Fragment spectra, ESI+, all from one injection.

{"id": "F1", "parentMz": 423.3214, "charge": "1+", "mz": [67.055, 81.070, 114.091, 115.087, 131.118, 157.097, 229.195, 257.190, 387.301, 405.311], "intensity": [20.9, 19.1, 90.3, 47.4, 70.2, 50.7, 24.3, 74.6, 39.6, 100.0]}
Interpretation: Likely formula C24H42N2O4 ([M+H]+, ion C24H43N2O4+). Eluted at 252 s.
Peaks: 405.311: C24H41N2O3+; 387.301: C24H39N2O2+; 229.195: C17H25+; 157.097: C7H13N2O2+; 131.118: C6H15N2O+; 115.087: C5H11N2O+; 114.091: C6H12NO+; 81.070: C6H9+; 67.055: C5H7+

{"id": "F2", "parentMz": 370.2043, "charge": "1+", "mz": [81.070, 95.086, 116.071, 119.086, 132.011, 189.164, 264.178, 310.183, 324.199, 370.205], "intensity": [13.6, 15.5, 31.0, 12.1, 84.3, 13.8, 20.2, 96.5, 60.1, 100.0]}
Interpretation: Likely formula C19H31NO4S ([M+H]+, ion C19H32NO4S+). Likely class: Carboxylic acids and derivatives. Eluted at 252 s.
Peaks: 370.205: C19H32NO4S+ (precursor); 324.199: C18H30NO2S+; 310.183: C17H28NO2S+; 264.178: C16H26NS+; 189.164: C14H21+; 132.011: C4H6NO2S+; 119.086: C9H11+; 116.071: C5H10NO2+; 95.086: C7H11+; 81.070: C6H9+

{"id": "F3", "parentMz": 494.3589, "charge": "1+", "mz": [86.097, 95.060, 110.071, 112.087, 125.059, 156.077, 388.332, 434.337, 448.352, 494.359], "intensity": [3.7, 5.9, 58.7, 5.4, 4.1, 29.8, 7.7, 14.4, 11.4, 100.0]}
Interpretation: Likely formula C27H47N3O5 ([M+H]+, ion C27H48N3O5+). Likely class: Carboxylic acids and derivatives. Eluted at 259 s.
Ranked candidates for C27H47N3O5 [M+H]+: O=C(O)CCCCCCCCCCCCCCCCCCCC(=O)NC(Cc1cnc[nH]1)C(=O)O (in silico) 11%; CC(=O)OCCCCCCCCCCCCCCCCCCC(=O)NC(Cc1cnc[nH]1)C(=O)O (in silico) 4%; other 85%
Peaks: 494.359: C27H48N3O5+ (precursor); 448.352: C26H46N3O3+; 434.337: C25H44N3O3+; 388.332: C24H42N3O+; 156.077: C6H10N3O2+; 112.087: C5H10N3+; 110.071: C5H8N3+; 95.060: C5H7N2+; 86.097: C5H12N+

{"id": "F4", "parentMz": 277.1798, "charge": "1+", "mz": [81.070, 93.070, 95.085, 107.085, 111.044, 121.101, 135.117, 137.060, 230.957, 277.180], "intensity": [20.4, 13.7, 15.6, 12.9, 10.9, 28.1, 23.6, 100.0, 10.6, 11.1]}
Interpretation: The ion is C17H25O3+. Eluted at 261 s.
Peaks: 277.180: C17H25O3+ (precursor); 137.060: C8H9O2+; 135.117: C10H15+; 121.101: C9H13+; 111.044: C6H7O2+; 107.085: C8H11+; 95.085: C7H11+; 93.070: C7H9+; 81.070: C6H9+

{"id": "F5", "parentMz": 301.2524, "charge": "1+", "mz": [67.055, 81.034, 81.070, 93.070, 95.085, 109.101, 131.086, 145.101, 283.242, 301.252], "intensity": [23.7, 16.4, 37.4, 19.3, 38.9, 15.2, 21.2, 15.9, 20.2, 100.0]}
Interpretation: The ion is C21H33O+. Eluted at 262 s.
Peaks: 301.252: C21H33O+ (precursor); 283.242: C21H31+; 145.101: C11H13+; 131.086: C10H11+; 109.101: C8H13+; 95.085: C7H11+; 93.070: C7H9+; 81.070: C6H9+; 81.034: C5H5O+; 67.055: C5H7+

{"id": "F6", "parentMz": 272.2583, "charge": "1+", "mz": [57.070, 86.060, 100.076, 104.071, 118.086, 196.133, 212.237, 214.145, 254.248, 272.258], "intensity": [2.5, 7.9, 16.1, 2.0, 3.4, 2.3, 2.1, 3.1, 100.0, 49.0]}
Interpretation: Likely formula C16H33NO2 ([M+H]+, ion C16H34NO2+). Eluted at 263 s.
Ranked candidates for C16H33NO2 [M+H]+: CCCCCCCCCCCCN1CCOC(O)C1 (in silico) 11%; other 89%
Peaks: 272.258: C16H34NO2+ (precursor); 254.248: C16H32NO+; 100.076: C5H10NO+; 86.060: C4H8NO+

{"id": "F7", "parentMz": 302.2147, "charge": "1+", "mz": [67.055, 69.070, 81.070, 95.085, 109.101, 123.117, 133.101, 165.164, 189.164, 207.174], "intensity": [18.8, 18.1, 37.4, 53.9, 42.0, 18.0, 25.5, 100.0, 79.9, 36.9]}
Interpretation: Ion formula probably C16H32NO2S+. Eluted at 263 s.
Peaks: 207.174: C14H23O+; 189.164: C14H21+; 165.164: C12H21+; 133.101: C10H13+; 123.117: C9H15+; 109.101: C8H13+; 95.085: C7H11+; 81.070: C6H9+; 69.070: C5H9+; 67.055: C5H7+

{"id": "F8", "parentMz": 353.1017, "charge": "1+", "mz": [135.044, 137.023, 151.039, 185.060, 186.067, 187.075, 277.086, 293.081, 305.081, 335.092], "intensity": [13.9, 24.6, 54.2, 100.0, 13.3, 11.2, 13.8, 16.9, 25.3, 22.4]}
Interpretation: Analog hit: Sesamin | c1cc2c(cc1C1OCC3C(c4ccc5c(c4)OCO5)OCC13)OCO2 | [M+H-H2O]+ | delta +15.9949 | +O. That gives C20H17O6+. Probably an extra oxygen (hydroxylated or oxidized form); the site is not known. The scaffold is a hypothesis. Eluted at 264 s.
Peaks: 335.092: C20H15O5+; 305.081: C19H13O4+; 293.081: C18H13O4+; 277.086: C18H13O3+; 187.075: C12H11O2+; 185.060: C12H9O2+; 151.039: C8H7O3+; 135.044: C8H7O2+

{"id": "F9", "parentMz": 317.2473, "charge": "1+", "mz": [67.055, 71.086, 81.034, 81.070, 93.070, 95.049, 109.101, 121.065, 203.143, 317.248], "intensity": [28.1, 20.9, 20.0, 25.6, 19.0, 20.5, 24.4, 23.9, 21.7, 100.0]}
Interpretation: The ion is C21H33O2+. Eluted at 264 s.
Peaks: 317.248: C21H33O2+ (precursor); 203.143: C14H19O+; 121.065: C8H9O+; 109.101: C8H13+; 95.049: C6H7O+; 93.070: C7H9+; 81.070: C6H9+; 81.034: C5H5O+; 71.086: C5H11+; 67.055: C5H7+

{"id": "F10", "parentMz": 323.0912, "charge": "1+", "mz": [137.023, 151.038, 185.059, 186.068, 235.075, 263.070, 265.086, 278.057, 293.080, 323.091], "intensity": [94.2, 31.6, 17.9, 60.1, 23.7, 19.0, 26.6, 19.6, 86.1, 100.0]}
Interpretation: The ion is C19H15O5+. Eluted at 265 s.
Peaks: 323.091: C19H15O5+ (precursor); 293.080: C18H13O4+; 278.057: C17H10O4+•; 265.086: C17H13O3+; 263.070: C17H11O3+; 235.075: C16H11O2+; 186.068: C12H10O2+•; 185.059: C12H9O2+; 151.038: C8H7O3+; 137.023: C7H5O3+

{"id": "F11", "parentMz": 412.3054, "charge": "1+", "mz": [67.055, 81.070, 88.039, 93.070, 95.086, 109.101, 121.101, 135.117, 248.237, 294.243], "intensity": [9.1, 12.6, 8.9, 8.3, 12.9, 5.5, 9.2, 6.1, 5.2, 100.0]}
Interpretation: Likely formula C23H41NO5 ([M+H]+, ion C23H42NO5+). Eluted at 265 s.
Peaks: 294.243: C18H32NO2+; 248.237: C17H30N+; 135.117: C10H15+; 121.101: C9H13+; 109.101: C8H13+; 95.086: C7H11+; 93.070: C7H9+; 88.039: C3H6NO2+; 81.070: C6H9+; 67.055: C5H7+

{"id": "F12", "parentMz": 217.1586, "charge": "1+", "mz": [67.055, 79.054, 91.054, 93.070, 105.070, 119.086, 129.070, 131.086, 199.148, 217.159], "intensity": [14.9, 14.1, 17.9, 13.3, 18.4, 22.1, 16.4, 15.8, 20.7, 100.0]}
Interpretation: The ion is C15H21O+. Eluted at 265 s.
Peaks: 217.159: C15H21O+ (precursor); 199.148: C15H19+; 131.086: C10H11+; 129.070: C10H9+; 119.086: C9H11+; 105.070: C8H9+; 93.070: C7H9+; 91.054: C7H7+; 79.054: C6H7+; 67.055: C5H7+

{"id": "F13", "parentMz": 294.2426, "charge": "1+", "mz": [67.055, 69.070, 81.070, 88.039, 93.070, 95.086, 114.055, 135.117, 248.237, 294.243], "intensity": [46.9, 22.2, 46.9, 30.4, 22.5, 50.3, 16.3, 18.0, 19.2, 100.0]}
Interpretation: The ion is C18H32NO2+. May be an in-source fragment of F11. Eluted at 266 s.
Peaks: 294.243: C18H32NO2+ (precursor); 248.237: C17H30N+; 135.117: C10H15+; 114.055: C5H8NO2+; 95.086: C7H11+; 93.070: C7H9+; 88.039: C3H6NO2+; 81.070: C6H9+; 69.070: C5H9+; 67.055: C5H7+

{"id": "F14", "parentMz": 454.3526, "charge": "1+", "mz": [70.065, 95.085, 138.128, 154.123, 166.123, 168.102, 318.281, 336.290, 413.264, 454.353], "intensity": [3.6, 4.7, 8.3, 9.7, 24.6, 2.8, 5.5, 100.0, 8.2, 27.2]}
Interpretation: The ion is best explained as C26H48NO5+. Eluted at 266 s.
Peaks: 454.353: C26H48NO5+ (precursor); 336.290: C21H38NO2+; 166.123: C10H16NO+; 154.123: C9H16NO+; 138.128: C9H16N+; 95.085: C7H11+

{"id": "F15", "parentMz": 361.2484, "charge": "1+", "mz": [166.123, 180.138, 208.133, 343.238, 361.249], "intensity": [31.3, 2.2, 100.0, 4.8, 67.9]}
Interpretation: Likely formula C21H32N2O3 ([M+H]+, ion C21H33N2O3+). Eluted at 267 s.
Ranked candidates for C21H32N2O3 [M+H]+: O=C(CN1CC2(CCCCC2)CC1=O)CN1CC2(CCCCC2)CC1=O (in silico) 13%; other 87%
Peaks: 361.249: C21H33N2O3+ (precursor); 343.238: C21H31N2O2+; 208.133: C12H18NO2+; 166.123: C10H16NO+

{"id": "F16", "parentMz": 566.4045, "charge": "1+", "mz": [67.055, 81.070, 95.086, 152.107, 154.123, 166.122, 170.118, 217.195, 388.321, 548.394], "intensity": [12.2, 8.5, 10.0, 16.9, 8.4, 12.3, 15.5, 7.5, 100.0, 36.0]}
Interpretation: Ion formula probably C32H56NO7+. Eluted at 268 s.
Peaks: 548.394: C32H54NO6+; 388.321: C25H42NO2+; 217.195: C16H25+; 170.118: C9H16NO2+; 166.122: C10H16NO+; 154.123: C9H16NO+; 152.107: C9H14NO+; 95.086: C7H11+; 81.070: C6H9+; 67.055: C5H7+

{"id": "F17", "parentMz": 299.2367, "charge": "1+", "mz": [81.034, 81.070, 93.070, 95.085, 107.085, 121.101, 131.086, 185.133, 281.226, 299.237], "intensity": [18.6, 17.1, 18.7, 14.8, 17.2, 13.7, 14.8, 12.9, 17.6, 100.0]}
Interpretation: The ion is C21H31O+. Eluted at 268 s.
Peaks: 299.237: C21H31O+ (precursor); 281.226: C21H29+; 185.133: C14H17+; 131.086: C10H11+; 121.101: C9H13+; 107.085: C8H11+; 95.085: C7H11+; 93.070: C7H9+; 81.070: C6H9+; 81.034: C5H5O+

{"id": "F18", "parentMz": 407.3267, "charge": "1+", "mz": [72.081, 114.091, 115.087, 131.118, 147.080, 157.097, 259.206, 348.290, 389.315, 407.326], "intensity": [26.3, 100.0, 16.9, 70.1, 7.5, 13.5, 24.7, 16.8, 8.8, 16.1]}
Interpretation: Likely formula C24H42N2O3 ([M+H]+, ion C24H43N2O3+). Eluted at 269 s.
Peaks: 407.326: C24H43N2O3+ (precursor); 389.315: C24H41N2O2+; 348.290: C22H38NO2+; 259.206: C18H27O+; 157.097: C7H13N2O2+; 147.080: C10H11O+; 131.118: C6H15N2O+; 115.087: C5H11N2O+; 114.091: C6H12NO+; 72.081: C4H10N+

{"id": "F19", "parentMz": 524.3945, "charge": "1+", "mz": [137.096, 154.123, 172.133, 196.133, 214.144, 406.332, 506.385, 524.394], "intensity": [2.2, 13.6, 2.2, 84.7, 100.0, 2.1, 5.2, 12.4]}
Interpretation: The ion is C30H54NO6+. Eluted at 269 s.
Peaks: 524.394: C30H54NO6+ (precursor); 506.385: C30H52NO5+; 214.144: C11H20NO3+; 196.133: C11H18NO2+; 154.123: C9H16NO+

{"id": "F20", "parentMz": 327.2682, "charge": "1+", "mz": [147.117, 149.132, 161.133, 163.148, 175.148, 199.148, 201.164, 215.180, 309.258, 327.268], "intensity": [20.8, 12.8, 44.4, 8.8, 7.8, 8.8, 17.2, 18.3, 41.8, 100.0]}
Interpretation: The ion is C23H35O+. Likely class: Steroids and steroid derivatives. Eluted at 270 s.
Peaks: 327.268: C23H35O+ (precursor); 309.258: C23H33+; 215.180: C16H23+; 201.164: C15H21+; 199.148: C15H19+; 175.148: C13H19+; 163.148: C12H19+; 161.133: C12H17+; 149.132: C11H17+; 147.117: C11H15+

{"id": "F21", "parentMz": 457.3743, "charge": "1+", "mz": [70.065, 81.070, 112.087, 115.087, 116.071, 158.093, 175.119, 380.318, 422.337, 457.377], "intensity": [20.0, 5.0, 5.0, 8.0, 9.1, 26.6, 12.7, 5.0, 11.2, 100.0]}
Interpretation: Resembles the [M+H]+ spectrum of 3-hydroxytetradecanoyl arginine (CCCCCCCCCCCC(O)CC(=O)NC(CCCNC(=N)N)C(=O)O, m/z 401.3122); the precursor differs by +C4H8. Ion C24H49N4O4+, neutral C24H48N4O4. The formula is firmer than the structure. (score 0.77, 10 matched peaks). Eluted at 271 s.
Peaks: 457.377: C24H49N4O4+ (precursor); 422.337: C24H44N3O3+; 175.119: C6H15N4O2+; 158.093: C6H12N3O2+; 116.071: C5H10NO2+; 115.087: C5H11N2O+; 112.087: C5H10N3+; 70.065: C4H8N+

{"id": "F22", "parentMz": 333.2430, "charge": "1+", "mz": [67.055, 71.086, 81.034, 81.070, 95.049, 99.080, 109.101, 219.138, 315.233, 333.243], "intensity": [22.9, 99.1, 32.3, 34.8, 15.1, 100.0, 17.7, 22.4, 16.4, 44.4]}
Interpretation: The ion is C21H33O3+. Eluted at 274 s.
Peaks: 333.243: C21H33O3+ (precursor); 315.233: C21H31O2+; 219.138: C14H19O2+; 109.101: C8H13+; 99.080: C6H11O+; 95.049: C6H7O+; 81.070: C6H9+; 81.034: C5H5O+; 71.086: C5H11+; 67.055: C5H7+

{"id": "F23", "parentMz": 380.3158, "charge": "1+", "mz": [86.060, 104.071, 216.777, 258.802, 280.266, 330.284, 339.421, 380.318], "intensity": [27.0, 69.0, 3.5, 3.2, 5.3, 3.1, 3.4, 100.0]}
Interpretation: The ion is C23H42NO3+. Eluted at 277 s.
Peaks: 380.318: C23H42NO3+ (precursor); 104.071: C4H10NO2+; 86.060: C4H8NO+

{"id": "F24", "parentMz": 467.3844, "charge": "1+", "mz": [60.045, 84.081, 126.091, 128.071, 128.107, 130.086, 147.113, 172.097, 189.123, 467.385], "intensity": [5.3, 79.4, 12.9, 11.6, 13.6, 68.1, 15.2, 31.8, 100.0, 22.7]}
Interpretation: Likely formula C27H50N2O4 ([M+H]+, ion C27H51N2O4+). Likely class: Carboxylic acids and derivatives. Eluted at 277 s.
Peaks: 467.385: C27H51N2O4+ (precursor); 189.123: C8H17N2O3+; 172.097: C8H14NO3+; 147.113: C6H15N2O2+; 130.086: C6H12NO2+; 128.107: C7H14NO+; 128.071: C6H10NO2+; 126.091: C7H12NO+; 84.081: C5H10N+; 60.045: C2H6NO+

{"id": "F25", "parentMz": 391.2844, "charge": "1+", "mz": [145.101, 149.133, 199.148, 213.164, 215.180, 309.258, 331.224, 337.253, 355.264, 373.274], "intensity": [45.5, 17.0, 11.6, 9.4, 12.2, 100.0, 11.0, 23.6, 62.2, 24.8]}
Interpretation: Putatively 12-Ketolithocholic acid (C24H38O4, [M+H]+): CC12CCC(O)CC1CCC1C2CC(=O)C2(C)C(C(C)CCC(=O)O)CCC12. Class: Steroids and steroid derivatives. Eluted at 278 s.
Peaks: 373.274: C24H37O3+; 355.264: C24H35O2+; 337.253: C24H33O+; 309.258: C23H33+; 215.180: C16H23+; 213.164: C16H21+; 199.148: C15H19+; 149.133: C11H17+; 145.101: C11H13+

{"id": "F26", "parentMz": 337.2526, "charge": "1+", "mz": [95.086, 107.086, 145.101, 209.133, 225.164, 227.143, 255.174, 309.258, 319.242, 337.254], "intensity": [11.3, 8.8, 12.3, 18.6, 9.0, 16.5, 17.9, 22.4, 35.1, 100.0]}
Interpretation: The ion is C24H33O+. Possibly formed in the source. Possibly an in-source product of F25. Eluted at 278 s.
Peaks: 337.254: C24H33O+ (precursor); 319.242: C24H31+; 309.258: C23H33+; 255.174: C18H23O+; 227.143: C16H19O+; 225.164: C17H21+; 209.133: C16H17+; 145.101: C11H13+; 107.086: C8H11+; 95.086: C7H11+

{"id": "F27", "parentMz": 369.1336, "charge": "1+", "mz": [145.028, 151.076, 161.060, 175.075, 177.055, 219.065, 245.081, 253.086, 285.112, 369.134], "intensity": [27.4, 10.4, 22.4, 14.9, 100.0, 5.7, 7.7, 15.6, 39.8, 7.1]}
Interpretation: [M+H]+, C21H20O6, COc1cc(C=CC(=O)CC(=O)C=Cc2ccc(O)c(OC)c2)ccc1O, curcumin [level 2] Alternative with the same formula: COc1cc(C=CC(=O)C=C(O)C=Cc2ccc(O)c(OC)c2)ccc1O. (Diarylheptanoids). Eluted at 278 s.
Peaks: 369.134: C21H21O6+ (precursor); 285.112: C17H17O4+; 253.086: C16H13O3+; 245.081: C14H13O4+; 219.065: C12H11O4+; 177.055: C10H9O3+; 175.075: C11H11O2+; 161.060: C10H9O2+; 151.076: C9H11O2+; 145.028: C9H5O2+

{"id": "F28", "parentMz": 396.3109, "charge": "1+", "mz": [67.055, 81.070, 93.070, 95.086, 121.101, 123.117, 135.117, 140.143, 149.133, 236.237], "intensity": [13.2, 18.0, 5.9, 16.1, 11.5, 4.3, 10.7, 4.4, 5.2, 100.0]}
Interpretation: The ion is C23H42NO4+. Likely class: Fatty Acyls. Eluted at 279 s.
Peaks: 236.237: C16H30N+; 149.133: C11H17+; 140.143: C9H18N+; 135.117: C10H15+; 123.117: C9H15+; 121.101: C9H13+; 95.086: C7H11+; 93.070: C7H9+; 81.070: C6H9+; 67.055: C5H7+

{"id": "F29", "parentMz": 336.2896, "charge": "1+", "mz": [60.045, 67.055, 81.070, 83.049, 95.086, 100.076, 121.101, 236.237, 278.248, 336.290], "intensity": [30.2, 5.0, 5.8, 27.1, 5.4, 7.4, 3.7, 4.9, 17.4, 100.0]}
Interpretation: The ion is C21H38NO2+. Eluted at 279 s.
Peaks: 336.290: C21H38NO2+ (precursor); 278.248: C18H32NO+; 236.237: C16H30N+; 121.101: C9H13+; 100.076: C5H10NO+; 95.086: C7H11+; 83.049: C5H7O+; 81.070: C6H9+; 67.055: C5H7+; 60.045: C2H6NO+

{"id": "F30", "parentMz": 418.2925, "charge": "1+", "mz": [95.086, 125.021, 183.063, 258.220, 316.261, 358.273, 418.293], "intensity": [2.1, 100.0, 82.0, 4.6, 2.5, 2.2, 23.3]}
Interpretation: The ion is C23H41NNaO4+. Another ion of the same compound would help confirm this. Eluted at 280 s.
Peaks: 418.293: C23H41NNaO4+ (precursor); 258.220: C16H29NNa+; 183.063: C7H12NaO4+; 125.021: C4H6NaO3+

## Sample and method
Species: Homo sapiens
Mass spectrometer: Q Exactive
Study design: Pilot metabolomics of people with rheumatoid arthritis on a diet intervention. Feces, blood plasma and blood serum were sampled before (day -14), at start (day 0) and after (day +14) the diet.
Material: feces
Treatment: Rox diet
Time: 14 days after diet start
Clinical group: rheumatoid arthritis
Study: Pilot Data - Human Rheumatoid arthritis
MassIVE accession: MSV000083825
